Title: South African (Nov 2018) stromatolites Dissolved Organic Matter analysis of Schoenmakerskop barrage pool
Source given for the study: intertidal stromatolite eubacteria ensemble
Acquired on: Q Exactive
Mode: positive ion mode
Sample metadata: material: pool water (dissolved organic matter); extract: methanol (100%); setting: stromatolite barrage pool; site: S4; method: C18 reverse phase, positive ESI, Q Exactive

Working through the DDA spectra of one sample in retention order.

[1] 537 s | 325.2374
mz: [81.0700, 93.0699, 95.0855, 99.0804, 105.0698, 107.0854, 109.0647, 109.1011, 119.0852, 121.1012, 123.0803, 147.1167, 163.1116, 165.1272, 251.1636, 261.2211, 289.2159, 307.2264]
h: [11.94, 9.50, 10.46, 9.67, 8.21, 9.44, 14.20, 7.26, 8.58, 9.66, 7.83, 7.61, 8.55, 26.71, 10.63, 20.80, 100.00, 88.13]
Likely formula C19H32O4 ([M+H]+, ion C19H33O4+). Estimated probability 0.94.
Assigned peaks: 81.0700 = C6H9+; 93.0699 = C7H9+; 95.0855 = C7H11+; 99.0804 = C6H11O+; 105.0698 = C8H9+; 107.0854 = C8H11+; 109.0647 = C7H9O+; 109.1011 = C8H13+; 119.0852 = C9H11+; 121.1012 = C9H13+; 123.0803 = C8H11O+; 147.1167 = C11H15+ loss of C8H18O4; 163.1116 = C11H15O+ loss of C8H18O3; 165.1272 = C11H17O+ loss of C8H16O3; 251.1636 = C15H23O3+ loss of C4H10O; 261.2211 = C18H29O+ loss of CH2O2 + H2O; 289.2159 = C19H29O2+ loss of 2 H2O; 307.2264 = C19H31O3+ loss of H2O

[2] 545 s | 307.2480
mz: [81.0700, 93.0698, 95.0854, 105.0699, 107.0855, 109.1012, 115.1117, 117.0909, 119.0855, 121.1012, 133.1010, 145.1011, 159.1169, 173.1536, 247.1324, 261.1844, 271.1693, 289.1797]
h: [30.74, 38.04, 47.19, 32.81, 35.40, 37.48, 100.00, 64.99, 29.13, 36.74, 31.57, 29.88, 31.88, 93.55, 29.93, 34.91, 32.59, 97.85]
Likely formula C16H34O5 ([M+H]+, ion C16H35O5+). Likely class: Organooxygen compounds. Estimated probability 0.97.
Assigned peaks: 81.0700 = C6H9+; 93.0698 = C7H9+; 95.0854 = C7H11+; 105.0699 = C8H9+; 107.0855 = C8H11+; 109.1012 = C8H13+ loss of C8H22O5; 115.1117 = C7H15O+ loss of C9H20O4; 117.0909 = C6H13O2+ loss of C10H22O3; 119.0855 = C9H11+ loss of C7H24O5; 121.1012 = C9H13+ loss of C7H22O5; 133.1010 = C10H13+ loss of C6H22O5; 145.1011 = C11H13+ loss of C5H22O5; 159.1169 = C12H15+ loss of C4H20O5; 173.1536 = C10H21O2+ loss of C6H14O3
Structure candidates for C16H34O5 [M+H]+, most likely first: CCCCOCC(C)OCC(C)OCC(C)OCC(C)O 0.09; 2-[2-[2-(2-butoxypropoxy)propoxy]propoxy]propan-1-ol, CCCCOC(C)COC(C)COC(C)COC(C)CO 0.03; none of these 0.88

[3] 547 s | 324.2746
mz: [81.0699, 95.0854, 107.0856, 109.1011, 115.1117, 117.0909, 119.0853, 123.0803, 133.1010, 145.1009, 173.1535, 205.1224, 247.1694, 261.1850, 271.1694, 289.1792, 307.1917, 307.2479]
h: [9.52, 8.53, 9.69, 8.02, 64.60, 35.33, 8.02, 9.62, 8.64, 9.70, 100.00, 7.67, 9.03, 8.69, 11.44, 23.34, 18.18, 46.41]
Likely formula C16H34O5 ([M+NH4]+, ion C16H38NO5+). Likely class: Organooxygen compounds. Estimated probability 0.97.
Assigned peaks: 81.0699 = C6H9+; 95.0854 = C7H11+; 107.0856 = C8H11+; 109.1011 = C8H13+; 115.1117 = C7H15O+; 117.0909 = C6H13O2+; 119.0853 = C9H11+; 123.0803 = C8H11O+; 133.1010 = C10H13+ loss of C6H25NO5; 145.1009 = C11H13+ loss of C5H25NO5; 173.1535 = C10H21O2+ loss of C6H17NO3; 307.2479 = C16H35O5+ loss of NH3
Structure candidates for C16H34O5 [M+NH4]+, most likely first: CCCCOCC(C)OCC(C)OCC(C)OCC(C)O 0.09; 3-[3-[3-(3-butoxypropoxy)propoxy]propoxy]propan-1-ol, CCCCOCCCOCCCOCCCOCCCO 0.08; none of these 0.83

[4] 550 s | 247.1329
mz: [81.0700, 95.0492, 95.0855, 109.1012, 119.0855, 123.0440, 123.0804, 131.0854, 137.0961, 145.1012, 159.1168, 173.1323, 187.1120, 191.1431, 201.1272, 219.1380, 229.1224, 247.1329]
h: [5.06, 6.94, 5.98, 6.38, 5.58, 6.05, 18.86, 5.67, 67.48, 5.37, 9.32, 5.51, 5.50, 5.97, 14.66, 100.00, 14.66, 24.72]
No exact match. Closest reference: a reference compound, CC(C(=O)O)=C1CCC2(C)CCC(=O)C(C)C2C1=O ([M+H]+ 265.1434), shifted by -18.0106 (-H2O). 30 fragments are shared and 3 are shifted. Ion formula C15H19O3+. The scaffold is a hypothesis.
Assigned peaks: 81.0700 = C6H9+ loss of C9H10O3; 95.0855 = C7H11+ loss of C8H8O3; 119.0855 = C9H11+ loss of C6H8O3; 123.0804 = C8H11O+ loss of C7H8O2; 131.0854 = C10H11+ loss of C5H8O3; 137.0961 = C9H13O+ loss of C6H6O2; 145.1012 = C11H13+ loss of C4H6O3; 159.1168 = C12H15+ loss of C3H4O3; 173.1323 = C13H17+ loss of C2H2O3; 187.1120 = C13H15O+ loss of C2H4O2; 191.1431 = C13H19O+ loss of C2O2; 201.1272 = C14H17O+ loss of CH2O2; 219.1380 = C14H19O2+ loss of CO; 229.1224 = C15H17O2+ loss of H2O; 247.1329 = precursor

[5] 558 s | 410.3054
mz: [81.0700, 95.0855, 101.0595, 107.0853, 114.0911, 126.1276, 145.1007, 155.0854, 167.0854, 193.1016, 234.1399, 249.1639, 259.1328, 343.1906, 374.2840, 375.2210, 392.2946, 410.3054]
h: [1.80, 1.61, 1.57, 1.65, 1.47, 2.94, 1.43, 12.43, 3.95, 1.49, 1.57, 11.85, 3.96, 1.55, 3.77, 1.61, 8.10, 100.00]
The ion is C27H40NO2+. Estimated probability 1.00.
Assigned peaks: 81.0700 = C6H9+; 95.0855 = C7H11+; 101.0595 = C5H9O2+; 107.0853 = C8H11+; 114.0911 = C6H12NO+; 126.1276 = C8H16N+; 145.1007 = C11H13+; 155.0854 = C12H11+; 167.0854 = C13H11+; 193.1016 = C15H13+; 234.1399 = C18H18+•; 249.1639 = C19H21+ loss of C8H19NO2; 374.2840 = C27H36N+ loss of 2 H2O; 392.2946 = C27H38NO+ loss of H2O; 410.3054 = precursor

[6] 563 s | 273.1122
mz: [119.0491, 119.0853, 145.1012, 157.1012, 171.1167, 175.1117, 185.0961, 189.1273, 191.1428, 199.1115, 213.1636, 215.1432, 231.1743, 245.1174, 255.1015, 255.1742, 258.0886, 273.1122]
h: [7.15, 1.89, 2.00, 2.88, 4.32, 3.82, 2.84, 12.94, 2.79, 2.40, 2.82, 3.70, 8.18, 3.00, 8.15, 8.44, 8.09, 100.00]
The ion is C16H17O4+. Estimated probability 0.98.
Assigned peaks: 119.0491 = C8H7O+ loss of C8H10O3; 119.0853 = C9H11+ loss of C7H6O4; 145.1012 = C11H13+ loss of C5H4O4; 157.1012 = C12H13+ loss of C4H4O4; 171.1167 = C13H15+ loss of C3H2O4; 175.1117 = C12H15O+ loss of C4H2O3; 185.0961 = C13H13O+ loss of C3H4O3; 189.1273 = C13H17O+ loss of C3O3; 199.1115 = C14H15O+ loss of C2H2O3; 245.1174 = C15H17O3+ loss of CO; 255.1015 = C16H15O3+ loss of H2O; 258.0886 = C15H14O4+•; 273.1122 = precursor

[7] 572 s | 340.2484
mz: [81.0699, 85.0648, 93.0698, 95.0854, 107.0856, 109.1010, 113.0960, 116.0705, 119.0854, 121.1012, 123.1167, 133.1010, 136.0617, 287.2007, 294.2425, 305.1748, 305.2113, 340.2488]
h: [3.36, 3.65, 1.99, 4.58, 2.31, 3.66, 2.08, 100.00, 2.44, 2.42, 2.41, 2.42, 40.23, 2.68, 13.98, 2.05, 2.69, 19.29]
Likely formula C19H33NO4 ([M+H]+, ion C19H34NO4+). Likely class: Carboxylic acids and derivatives. Estimated probability 0.98.
Assigned peaks: 95.0854 = C7H11+; 116.0705 = C5H10NO2+; 294.2425 = C18H32NO2+ loss of CH2O2; 340.2488 = precursor

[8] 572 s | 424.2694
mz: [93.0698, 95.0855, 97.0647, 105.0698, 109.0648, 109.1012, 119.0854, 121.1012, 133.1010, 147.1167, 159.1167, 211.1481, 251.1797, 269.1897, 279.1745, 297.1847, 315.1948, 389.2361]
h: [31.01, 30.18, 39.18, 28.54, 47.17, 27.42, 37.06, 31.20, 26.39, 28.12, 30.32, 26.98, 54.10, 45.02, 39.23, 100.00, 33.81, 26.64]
Likely formula C23H34O6 ([M+NH4]+, ion C23H38NO6+). Estimated probability 0.97.
Assigned peaks: 93.0698 = C7H9+; 95.0855 = C7H11+; 97.0647 = C6H9O+; 105.0698 = C8H9+; 109.0648 = C7H9O+; 109.1012 = C8H13+; 119.0854 = C9H11+; 121.1012 = C9H13+; 133.1010 = C10H13+; 147.1167 = C11H15+; 159.1167 = C12H15+; 211.1481 = C16H19+; 279.1745 = C20H23O+ loss of C3H15NO5; 297.1847 = C20H25O2+ loss of C3H13NO4; 315.1948 = C20H27O3+ loss of C3H11NO3

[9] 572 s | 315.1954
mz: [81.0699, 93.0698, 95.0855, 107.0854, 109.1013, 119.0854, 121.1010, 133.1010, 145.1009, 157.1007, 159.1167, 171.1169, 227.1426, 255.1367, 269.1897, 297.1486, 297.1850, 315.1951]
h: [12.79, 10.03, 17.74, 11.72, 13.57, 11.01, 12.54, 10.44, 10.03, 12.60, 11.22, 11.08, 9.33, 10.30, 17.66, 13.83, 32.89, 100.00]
Level 3: related to the [M+H-2H2O]+ ion of 7-hydroxy-10-(hydroxymethyl)-4,8,11,15-tetramethylbicyclo[11.2.0]pentadeca-4,8,14-trien-6-one, CC1=CC(=O)C(O)C(C)=CC(CO)C(C)CC2C=C(C)C2CC1, with +O2 (+31.9898 Da). 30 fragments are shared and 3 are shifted. Ion formula C20H27O3+. The scaffold is a hypothesis. Possibly an in-source product of 8.
Assigned peaks: 81.0699 = C6H9+; 93.0698 = C7H9+; 95.0855 = C7H11+; 107.0854 = C8H11+; 109.1013 = C8H13+; 119.0854 = C9H11+ loss of C11H16O3; 121.1010 = C9H13+ loss of C11H14O3; 133.1010 = C10H13+ loss of C10H14O3; 145.1009 = C11H13+ loss of C9H14O3; 157.1007 = C12H13+ loss of C8H14O3; 159.1167 = C12H15+ loss of C8H12O3; 171.1169 = C13H15+ loss of C7H12O3; 227.1426 = C16H19O+ loss of C4H8O2; 297.1850 = C20H25O2+ loss of H2O; 315.1951 = precursor

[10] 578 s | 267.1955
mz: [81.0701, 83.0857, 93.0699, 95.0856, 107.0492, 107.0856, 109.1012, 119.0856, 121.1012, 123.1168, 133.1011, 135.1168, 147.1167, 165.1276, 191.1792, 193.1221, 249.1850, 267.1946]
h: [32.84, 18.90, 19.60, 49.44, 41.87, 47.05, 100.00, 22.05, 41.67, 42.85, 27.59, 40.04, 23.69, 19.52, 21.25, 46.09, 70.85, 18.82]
Level 3: related to the [M+H]+ ion of b-Caryophyllene oxide, C=C1CCC2OC2(C)CCC2C1CC2(C)C, with +CH2O2 (+46.0055 Da). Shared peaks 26, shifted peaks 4. That gives C16H26O3 ([M+H]+). Treat the relationship as a lead only.
Assigned peaks: 81.0701 = C6H9+ loss of C10H18O3; 83.0857 = C6H11+ loss of C10H16O3; 93.0699 = C7H9+ loss of C9H18O3; 95.0856 = C7H11+ loss of C9H16O3; 107.0856 = C8H11+ loss of C8H16O3; 109.1012 = C8H13+ loss of C8H14O3; 119.0856 = C9H11+ loss of C7H16O3; 121.1012 = C9H13+ loss of C7H14O3; 123.1168 = C9H15+ loss of C7H12O3; 133.1011 = C10H13+ loss of C6H14O3; 135.1168 = C10H15+ loss of C6H12O3; 147.1167 = C11H15+ loss of C5H12O3; 165.1276 = C11H17O+ loss of C5H10O2; 193.1221 = C12H17O2+ loss of C4H10O; 249.1850 = C16H25O2+ loss of H2O; 267.1946 = precursor

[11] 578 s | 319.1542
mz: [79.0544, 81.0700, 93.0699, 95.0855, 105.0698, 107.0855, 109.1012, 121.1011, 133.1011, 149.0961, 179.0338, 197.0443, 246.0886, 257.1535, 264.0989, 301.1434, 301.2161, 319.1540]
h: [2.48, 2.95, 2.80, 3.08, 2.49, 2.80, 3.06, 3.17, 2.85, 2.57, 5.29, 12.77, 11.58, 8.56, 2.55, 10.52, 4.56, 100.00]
The ion is C18H23O5+. Estimated probability 0.95.
Assigned peaks: 79.0544 = C6H7+; 81.0700 = C6H9+; 93.0699 = C7H9+; 95.0855 = C7H11+; 105.0698 = C8H9+; 107.0855 = C8H11+; 109.1012 = C8H13+; 121.1011 = C9H13+ loss of C9H10O5; 133.1011 = C10H13+ loss of C8H10O5; 149.0961 = C10H13O+ loss of C8H10O4; 179.0338 = C9H7O4+ loss of C9H16O; 197.0443 = C9H9O5+ loss of C9H14; 246.0886 = C14H14O4+•; 257.1535 = C17H21O2+ loss of CH2O3; 264.0989 = C14H16O5+•; 301.1434 = C18H21O4+ loss of H2O; 319.1540 = precursor

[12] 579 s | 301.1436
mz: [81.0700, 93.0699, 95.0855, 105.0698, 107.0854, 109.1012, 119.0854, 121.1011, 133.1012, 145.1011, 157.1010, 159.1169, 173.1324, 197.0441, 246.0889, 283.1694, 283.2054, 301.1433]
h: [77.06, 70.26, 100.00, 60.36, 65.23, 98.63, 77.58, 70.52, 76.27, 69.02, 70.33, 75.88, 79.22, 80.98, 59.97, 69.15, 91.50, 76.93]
The ion is C18H21O4+. Estimated probability 0.90.
Assigned peaks: 81.0700 = C6H9+; 93.0699 = C7H9+; 95.0855 = C7H11+; 105.0698 = C8H9+ loss of C10H12O4; 107.0854 = C8H11+ loss of C10H10O4; 109.1012 = C8H13+ loss of C10H8O4; 119.0854 = C9H11+ loss of C9H10O4; 121.1011 = C9H13+ loss of C9H8O4; 133.1012 = C10H13+ loss of C8H8O4; 145.1011 = C11H13+ loss of C7H8O4; 157.1010 = C12H13+ loss of C6H8O4; 159.1169 = C12H15+ loss of C6H6O4; 173.1324 = C13H17+ loss of C5H4O4; 246.0889 = C14H14O4+•; 301.1433 = precursor

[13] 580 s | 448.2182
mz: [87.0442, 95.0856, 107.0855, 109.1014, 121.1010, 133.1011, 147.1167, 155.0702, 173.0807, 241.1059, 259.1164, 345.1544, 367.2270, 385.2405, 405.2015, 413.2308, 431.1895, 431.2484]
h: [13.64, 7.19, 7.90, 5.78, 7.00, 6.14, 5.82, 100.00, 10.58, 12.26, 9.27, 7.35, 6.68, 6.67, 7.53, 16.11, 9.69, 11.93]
Likely formula C20H30O10 ([M+NH4]+, ion C20H34NO10+). Estimated probability 0.93.
Assigned peaks: 87.0442 = C4H7O2+; 95.0856 = C7H11+; 107.0855 = C8H11+; 109.1014 = C8H13+; 121.1010 = C9H13+; 133.1011 = C10H13+; 147.1167 = C11H15+; 155.0702 = C8H11O3+; 173.0807 = C8H13O4+; 345.1544 = C16H25O8+ loss of C4H9NO2
Structure candidates for C20H30O10 [M+NH4]+, most likely first: CC1CC(=O)OC(C)CC(=O)OC(C)CC(=O)OC(C)CC(=O)OC(C)CC(=O)O1 0.47; none of these 0.53

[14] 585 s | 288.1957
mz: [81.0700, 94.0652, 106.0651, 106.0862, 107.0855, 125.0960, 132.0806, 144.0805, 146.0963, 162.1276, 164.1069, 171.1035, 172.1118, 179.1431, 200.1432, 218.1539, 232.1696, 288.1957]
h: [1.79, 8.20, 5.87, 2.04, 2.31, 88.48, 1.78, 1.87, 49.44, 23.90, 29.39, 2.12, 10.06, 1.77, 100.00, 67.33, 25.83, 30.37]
The ion is C18H26NO2+. Estimated probability 0.99.
Assigned peaks: 94.0652 = C6H8N+ loss of C12H18O2; 106.0651 = C7H8N+ loss of C11H18O2; 125.0960 = C8H13O+ loss of C10H13NO; 146.0963 = C10H12N+ loss of C8H14O2; 162.1276 = C11H16N+ loss of C7H10O2; 164.1069 = C10H14NO+ loss of C8H12O; 172.1118 = C12H14N+ loss of C6H12O2; 200.1432 = C14H18N+ loss of C4H8O2; 218.1539 = C14H20NO+ loss of C4H6O; 232.1696 = C15H22NO+ loss of C3H4O; 288.1957 = precursor

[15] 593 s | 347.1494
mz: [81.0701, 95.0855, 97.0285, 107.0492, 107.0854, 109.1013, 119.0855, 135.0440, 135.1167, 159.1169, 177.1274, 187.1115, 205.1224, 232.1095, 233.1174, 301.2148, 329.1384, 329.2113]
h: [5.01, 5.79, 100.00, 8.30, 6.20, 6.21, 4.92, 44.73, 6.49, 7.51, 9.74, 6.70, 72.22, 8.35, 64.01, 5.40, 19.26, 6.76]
Likely formula C19H22O6 ([M+H]+, ion C19H23O6+). Estimated probability 0.97.
Assigned peaks: 81.0701 = C6H9+; 95.0855 = C7H11+; 97.0285 = C5H5O2+; 107.0492 = C7H7O+; 107.0854 = C8H11+; 109.1013 = C8H13+; 119.0855 = C9H11+; 135.0440 = C8H7O2+; 135.1167 = C10H15+; 159.1169 = C12H15+ loss of C7H8O6; 177.1274 = C12H17O+ loss of C7H6O5; 187.1115 = C13H15O+ loss of C6H8O5; 205.1224 = C13H17O2+ loss of C6H6O4; 233.1174 = C14H17O3+ loss of C5H6O3; 329.1384 = C19H21O5+ loss of H2O
Structure candidates for C19H22O6 [M+H]+, most likely first: Strigol, CC1=CC(OC=C2C(=O)OC3C4=C(CC23)C(O)CCC4(C)C)OC1=O 0.13; Alectrol, CC1=CC(OC=C2C(=O)OC3C2C=C2CCCC(C)(C)C23O)OC1=O 0.04; Orobanchol, CC1=CC(OC=C2C(=O)OC3C4=C(CCCC4(C)C)C(O)C23)OC1=O 0.03; none of these 0.80

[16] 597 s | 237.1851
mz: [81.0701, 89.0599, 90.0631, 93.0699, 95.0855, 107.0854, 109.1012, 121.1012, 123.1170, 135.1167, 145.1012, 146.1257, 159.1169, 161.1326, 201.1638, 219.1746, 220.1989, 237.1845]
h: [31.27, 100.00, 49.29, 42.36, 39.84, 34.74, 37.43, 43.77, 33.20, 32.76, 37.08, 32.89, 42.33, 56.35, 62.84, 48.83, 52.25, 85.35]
The ion is C15H25O2+. Estimated probability 1.00.
Assigned peaks: 81.0701 = C6H9+ loss of C9H16O2; 93.0699 = C7H9+ loss of C8H16O2; 95.0855 = C7H11+ loss of C8H14O2; 107.0854 = C8H11+ loss of C7H14O2; 109.1012 = C8H13+ loss of C7H12O2; 121.1012 = C9H13+ loss of C6H12O2; 123.1170 = C9H15+ loss of C6H10O2; 135.1167 = C10H15+ loss of C5H10O2; 159.1169 = C12H15+ loss of C3H10O2; 161.1326 = C12H17+ loss of C3H8O2; 201.1638 = C15H21+ loss of 2 H2O; 219.1746 = C15H23O+ loss of H2O; 237.1845 = precursor

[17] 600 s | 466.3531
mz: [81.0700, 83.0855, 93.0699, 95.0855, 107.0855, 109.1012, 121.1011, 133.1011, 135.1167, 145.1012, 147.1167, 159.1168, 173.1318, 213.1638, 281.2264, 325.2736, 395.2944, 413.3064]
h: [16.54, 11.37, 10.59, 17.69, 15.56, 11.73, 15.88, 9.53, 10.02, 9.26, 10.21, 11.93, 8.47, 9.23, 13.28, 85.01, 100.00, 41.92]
Likely formula C27H44O5 ([M+NH4]+, ion C27H48NO5+). Estimated probability 0.94.
Assigned peaks: 81.0700 = C6H9+; 83.0855 = C6H11+; 93.0699 = C7H9+; 95.0855 = C7H11+; 107.0855 = C8H11+; 109.1012 = C8H13+; 121.1011 = C9H13+; 133.1011 = C10H13+; 135.1167 = C10H15+; 145.1012 = C11H13+; 147.1167 = C11H15+; 159.1168 = C12H15+; 173.1318 = C13H17+; 213.1638 = C16H21+; 325.2736 = C20H37O3+ loss of C7H11NO2; 395.2944 = C27H39O2+ loss of H9NO3

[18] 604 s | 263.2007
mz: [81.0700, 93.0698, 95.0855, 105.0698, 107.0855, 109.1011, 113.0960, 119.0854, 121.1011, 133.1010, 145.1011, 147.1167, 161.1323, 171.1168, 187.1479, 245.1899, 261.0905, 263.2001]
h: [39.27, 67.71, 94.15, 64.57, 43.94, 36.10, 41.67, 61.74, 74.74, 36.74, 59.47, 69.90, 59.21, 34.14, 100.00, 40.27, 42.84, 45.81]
The ion is C17H27O2+. Estimated probability 1.00.
Assigned peaks: 81.0700 = C6H9+ loss of C11H18O2; 93.0698 = C7H9+ loss of C10H18O2; 95.0855 = C7H11+ loss of C10H16O2; 105.0698 = C8H9+ loss of C9H18O2; 107.0855 = C8H11+ loss of C9H16O2; 109.1011 = C8H13+ loss of C9H14O2; 113.0960 = C7H13O+ loss of C10H14O; 119.0854 = C9H11+ loss of C8H16O2; 121.1011 = C9H13+ loss of C8H14O2; 133.1010 = C10H13+ loss of C7H14O2; 145.1011 = C11H13+ loss of C6H14O2; 147.1167 = C11H15+ loss of C6H12O2; 161.1323 = C12H17+ loss of C5H10O2; 187.1479 = C14H19+ loss of C3H8O2; 245.1899 = C17H25O+ loss of H2O; 263.2001 = precursor

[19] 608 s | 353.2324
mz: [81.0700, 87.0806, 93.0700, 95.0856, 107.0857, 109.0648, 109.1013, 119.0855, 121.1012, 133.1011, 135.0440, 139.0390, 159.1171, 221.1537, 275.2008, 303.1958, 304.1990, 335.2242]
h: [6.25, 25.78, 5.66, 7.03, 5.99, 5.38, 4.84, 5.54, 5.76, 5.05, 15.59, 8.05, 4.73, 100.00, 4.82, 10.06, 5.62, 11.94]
The ion is C20H33O5+. Estimated probability 1.00.
Assigned peaks: 81.0700 = C6H9+; 87.0806 = C5H11O+; 93.0700 = C7H9+; 95.0856 = C7H11+; 107.0857 = C8H11+; 109.0648 = C7H9O+; 109.1013 = C8H13+; 119.0855 = C9H11+; 121.1012 = C9H13+; 133.1011 = C10H13+; 135.0440 = C8H7O2+; 139.0390 = C7H7O3+; 159.1171 = C12H15+ loss of C8H18O5; 221.1537 = C14H21O2+ loss of C6H12O3; 275.2008 = C18H27O2+ loss of C2H6O3; 303.1958 = C19H27O3+ loss of CH6O2

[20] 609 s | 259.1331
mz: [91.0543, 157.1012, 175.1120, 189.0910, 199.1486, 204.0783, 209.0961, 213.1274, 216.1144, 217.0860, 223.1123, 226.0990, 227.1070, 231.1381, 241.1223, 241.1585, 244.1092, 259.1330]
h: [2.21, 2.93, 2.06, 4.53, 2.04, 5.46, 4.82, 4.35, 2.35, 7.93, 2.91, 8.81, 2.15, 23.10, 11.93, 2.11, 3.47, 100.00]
The ion is C16H19O3+. Estimated probability 1.00.
Assigned peaks: 91.0543 = C7H7+ loss of C9H12O3; 157.1012 = C12H13+ loss of C4H6O3; 175.1120 = C12H15O+ loss of C4H4O2; 189.0910 = C12H13O2+ loss of C4H6O; 204.0783 = C12H12O3+•; 209.0961 = C15H13O+ loss of CH6O2; 213.1274 = C15H17O+ loss of CH2O2; 216.1144 = C14H16O2+•; 217.0860 = C13H13O3+ loss of C3H6; 223.1123 = C16H15O+ loss of 2 H2O; 226.0990 = C15H14O2+•; 227.1070 = C15H15O2+ loss of CH4O; 231.1381 = C15H19O2+ loss of CO; 241.1223 = C16H17O2+ loss of H2O; 244.1092 = C15H16O3+•; 259.1330 = precursor

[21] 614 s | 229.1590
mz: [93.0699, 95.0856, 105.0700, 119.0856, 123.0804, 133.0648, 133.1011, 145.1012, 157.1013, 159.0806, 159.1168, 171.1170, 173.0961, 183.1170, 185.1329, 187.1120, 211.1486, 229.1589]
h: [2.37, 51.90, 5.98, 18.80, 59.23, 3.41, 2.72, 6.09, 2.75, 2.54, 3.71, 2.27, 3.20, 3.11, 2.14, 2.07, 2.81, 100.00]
The ion is C16H21O+. Estimated probability 1.00.
Assigned peaks: 93.0699 = C7H9+ loss of C9H12O; 95.0856 = C7H11+ loss of C9H10O; 105.0700 = C8H9+ loss of C8H12O; 119.0856 = C9H11+ loss of C7H10O; 123.0804 = C8H11O+ loss of C8H10; 133.0648 = C9H9O+ loss of C7H12; 133.1011 = C10H13+ loss of C6H8O; 145.1012 = C11H13+ loss of C5H8O; 157.1013 = C12H13+ loss of C4H8O; 159.0806 = C11H11O+ loss of C5H10; 159.1168 = C12H15+ loss of C4H6O; 173.0961 = C12H13O+ loss of C4H8; 183.1170 = C14H15+ loss of C2H6O; 211.1486 = C16H19+ loss of H2O; 229.1589 = precursor

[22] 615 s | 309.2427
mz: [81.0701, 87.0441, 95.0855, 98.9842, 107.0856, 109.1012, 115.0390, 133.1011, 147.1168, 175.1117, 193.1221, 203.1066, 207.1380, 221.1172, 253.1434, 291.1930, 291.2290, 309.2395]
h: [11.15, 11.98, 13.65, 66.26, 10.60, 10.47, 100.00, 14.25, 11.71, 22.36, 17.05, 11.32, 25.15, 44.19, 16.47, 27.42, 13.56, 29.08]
The ion is C19H33O3+. Estimated probability 1.00.
Assigned peaks: 81.0701 = C6H9+; 87.0441 = C4H7O2+; 95.0855 = C7H11+; 107.0856 = C8H11+; 109.1012 = C8H13+; 115.0390 = C5H7O3+ loss of C14H26; 133.1011 = C10H13+ loss of C9H20O3; 147.1168 = C11H15+ loss of C8H18O3; 193.1221 = C12H17O2+ loss of C7H16O; 207.1380 = C13H19O2+ loss of C6H14O; 309.2395 = precursor

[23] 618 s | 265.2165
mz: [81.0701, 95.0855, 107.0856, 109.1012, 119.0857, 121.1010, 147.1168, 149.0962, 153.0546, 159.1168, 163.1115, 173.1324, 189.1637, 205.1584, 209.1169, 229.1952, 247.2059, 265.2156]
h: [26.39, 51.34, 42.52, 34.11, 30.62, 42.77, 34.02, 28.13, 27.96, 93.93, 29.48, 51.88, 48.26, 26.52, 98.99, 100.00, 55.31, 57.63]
The ion is C17H29O2+. Estimated probability 0.99.
Assigned peaks: 81.0701 = C6H9+ loss of C11H20O2; 95.0855 = C7H11+ loss of C10H18O2; 107.0856 = C8H11+ loss of C9H18O2; 109.1012 = C8H13+ loss of C9H16O2; 119.0857 = C9H11+ loss of C8H18O2; 121.1010 = C9H13+ loss of C8H16O2; 147.1168 = C11H15+ loss of C6H14O2; 149.0962 = C10H13O+ loss of C7H16O; 163.1115 = C11H15O+ loss of C6H14O; 189.1637 = C14H21+ loss of C3H8O2; 205.1584 = C14H21O+ loss of C3H8O; 229.1952 = C17H25+ loss of 2 H2O; 247.2059 = C17H27O+ loss of H2O; 265.2156 = precursor

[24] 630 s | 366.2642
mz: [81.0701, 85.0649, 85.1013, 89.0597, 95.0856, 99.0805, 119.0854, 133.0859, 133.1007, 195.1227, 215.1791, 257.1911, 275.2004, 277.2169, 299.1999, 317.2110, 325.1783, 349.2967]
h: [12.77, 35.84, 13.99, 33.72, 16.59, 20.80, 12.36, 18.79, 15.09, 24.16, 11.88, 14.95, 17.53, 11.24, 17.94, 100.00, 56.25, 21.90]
Likely formula C21H32O4 ([M+NH4]+, ion C21H36NO4+). Estimated probability 0.98.
Assigned peaks: 81.0701 = C6H9+; 85.0649 = C5H9O+; 85.1013 = C6H13+; 95.0856 = C7H11+; 99.0805 = C6H11O+; 119.0854 = C9H11+; 133.1007 = C10H13+; 215.1791 = C16H23+ loss of C5H13NO4; 275.2004 = C18H27O2+ loss of C3H9NO2; 277.2169 = C18H29O2+ loss of C3H7NO2; 299.1999 = C20H27O2+ loss of CH9NO2; 317.2110 = C20H29O3+ loss of CH7NO

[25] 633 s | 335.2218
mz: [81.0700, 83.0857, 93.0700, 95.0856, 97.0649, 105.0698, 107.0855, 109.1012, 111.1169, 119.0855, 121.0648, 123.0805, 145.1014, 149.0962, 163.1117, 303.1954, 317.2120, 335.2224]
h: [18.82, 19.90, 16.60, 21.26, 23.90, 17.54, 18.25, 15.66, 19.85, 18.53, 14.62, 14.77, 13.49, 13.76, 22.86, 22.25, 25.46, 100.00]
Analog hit: FA 18:2;O3 | [M+H-2H2O]+ | delta +42.0106 | +C2H2O. 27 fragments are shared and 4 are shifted. Ion formula C20H31O4+. The link is tentative.
Assigned peaks: 81.0700 = C6H9+; 83.0857 = C6H11+; 93.0700 = C7H9+; 95.0856 = C7H11+; 97.0649 = C6H9O+; 105.0698 = C8H9+; 107.0855 = C8H11+; 109.1012 = C8H13+; 119.0855 = C9H11+; 121.0648 = C8H9O+; 123.0805 = C8H11O+; 145.1014 = C11H13+ loss of C9H18O4; 149.0962 = C10H13O+ loss of C10H18O3; 163.1117 = C11H15O+ loss of C9H16O3; 317.2120 = C20H29O3+ loss of H2O; 335.2224 = precursor

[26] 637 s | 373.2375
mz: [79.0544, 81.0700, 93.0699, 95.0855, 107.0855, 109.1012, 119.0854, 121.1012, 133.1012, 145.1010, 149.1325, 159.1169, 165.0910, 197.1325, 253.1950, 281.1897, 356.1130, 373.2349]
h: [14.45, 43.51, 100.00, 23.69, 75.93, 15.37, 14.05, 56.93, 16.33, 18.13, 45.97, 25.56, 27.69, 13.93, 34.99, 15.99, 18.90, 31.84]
The ion is C23H33O4+. Estimated probability 1.00.
Assigned peaks: 79.0544 = C6H7+; 81.0700 = C6H9+; 93.0699 = C7H9+; 95.0855 = C7H11+; 107.0855 = C8H11+; 109.1012 = C8H13+; 119.0854 = C9H11+; 121.1012 = C9H13+; 133.1012 = C10H13+; 145.1010 = C11H13+; 149.1325 = C11H17+; 159.1169 = C12H15+; 165.0910 = C10H13O2+; 197.1325 = C15H17+ loss of C8H16O4; 253.1950 = C19H25+ loss of C4H8O4; 281.1897 = C20H25O+ loss of C3H8O3; 373.2349 = precursor

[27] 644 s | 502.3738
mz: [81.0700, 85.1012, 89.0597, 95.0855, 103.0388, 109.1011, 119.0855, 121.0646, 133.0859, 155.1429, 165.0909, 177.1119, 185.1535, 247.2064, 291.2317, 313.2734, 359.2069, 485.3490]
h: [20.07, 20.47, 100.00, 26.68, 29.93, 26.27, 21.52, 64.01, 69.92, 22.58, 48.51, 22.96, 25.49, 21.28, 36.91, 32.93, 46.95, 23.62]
Likely formula C27H48O7 ([M+NH4]+, ion C27H52NO7+). Likely class: Benzene and substituted derivatives. Estimated probability 0.91.
Assigned peaks: 81.0700 = C6H9+; 85.1012 = C6H13+; 95.0855 = C7H11+; 103.0388 = C4H7O3+; 109.1011 = C8H13+; 119.0855 = C9H11+; 121.0646 = C8H9O+; 155.1429 = C10H19O+; 165.0909 = C10H13O2+; 185.1535 = C11H21O2+; 247.2064 = C17H27O+; 313.2734 = C19H37O3+ loss of C8H15NO4; 359.2069 = C18H31O7+ loss of C9H21N
Structure candidates for C27H48O7 [M+NH4]+, most likely first: CCCCCCC(C)(C)c1ccc(OCCOCCOCCOCCOCCOCCO)cc1 0.21; CCCCCCCCCc1ccc(OCCOCCOCCOCCOCCOCCO)cc1 0.14; none of these 0.65

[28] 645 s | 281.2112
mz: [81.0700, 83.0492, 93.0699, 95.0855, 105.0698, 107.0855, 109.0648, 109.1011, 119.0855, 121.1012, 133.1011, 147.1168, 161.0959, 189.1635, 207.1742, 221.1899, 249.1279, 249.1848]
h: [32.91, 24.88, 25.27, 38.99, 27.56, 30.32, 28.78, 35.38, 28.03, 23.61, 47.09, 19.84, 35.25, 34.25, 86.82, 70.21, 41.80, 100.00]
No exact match. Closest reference: Methyl jasmonate, CCC=CCC1C(=O)CCC1CC(=O)OC ([M+H]+ 225.1485), shifted by +56.0626 (+C4H8). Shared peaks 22, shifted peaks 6. Ion C17H29O3+, neutral C17H28O3. The link is tentative.
Assigned peaks: 81.0700 = C6H9+; 83.0492 = C5H7O+ loss of C12H22O2; 93.0699 = C7H9+ loss of C10H20O3; 95.0855 = C7H11+ loss of C10H18O3; 105.0698 = C8H9+ loss of C9H20O3; 107.0855 = C8H11+ loss of C9H18O3; 109.0648 = C7H9O+ loss of C10H20O2; 109.1011 = C8H13+ loss of C9H16O3; 119.0855 = C9H11+ loss of C8H18O3; 121.1012 = C9H13+ loss of C8H16O3; 133.1011 = C10H13+ loss of C7H16O3; 147.1168 = C11H15+ loss of C6H14O3; 189.1635 = C14H21+ loss of C3H8O3; 207.1742 = C14H23O+ loss of C3H6O2; 221.1899 = C15H25O+ loss of C2H4O2; 249.1848 = C16H25O2+ loss of CH4O

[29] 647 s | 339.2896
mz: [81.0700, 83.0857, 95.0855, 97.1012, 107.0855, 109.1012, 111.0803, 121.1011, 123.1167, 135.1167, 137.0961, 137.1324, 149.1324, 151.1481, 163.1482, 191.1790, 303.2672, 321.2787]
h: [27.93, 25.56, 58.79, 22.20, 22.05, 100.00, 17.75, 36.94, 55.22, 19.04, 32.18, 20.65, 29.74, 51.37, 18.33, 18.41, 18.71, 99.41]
Level 3: related to FA 18:2, with +C3H6O (+58.0419 Da). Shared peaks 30, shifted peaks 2. Ion C21H39O3+, neutral C21H38O3. The scaffold is a hypothesis.
Assigned peaks: 81.0700 = C6H9+; 83.0857 = C6H11+; 95.0855 = C7H11+; 97.1012 = C7H13+; 107.0855 = C8H11+; 109.1012 = C8H13+; 111.0803 = C7H11O+; 121.1011 = C9H13+; 123.1167 = C9H15+; 135.1167 = C10H15+; 137.0961 = C9H13O+; 137.1324 = C10H17+; 149.1324 = C11H17+ loss of C10H22O3; 151.1481 = C11H19+ loss of C10H20O3; 163.1482 = C12H19+ loss of C9H20O3; 303.2672 = C21H35O+ loss of 2 H2O; 321.2787 = C21H37O2+ loss of H2O
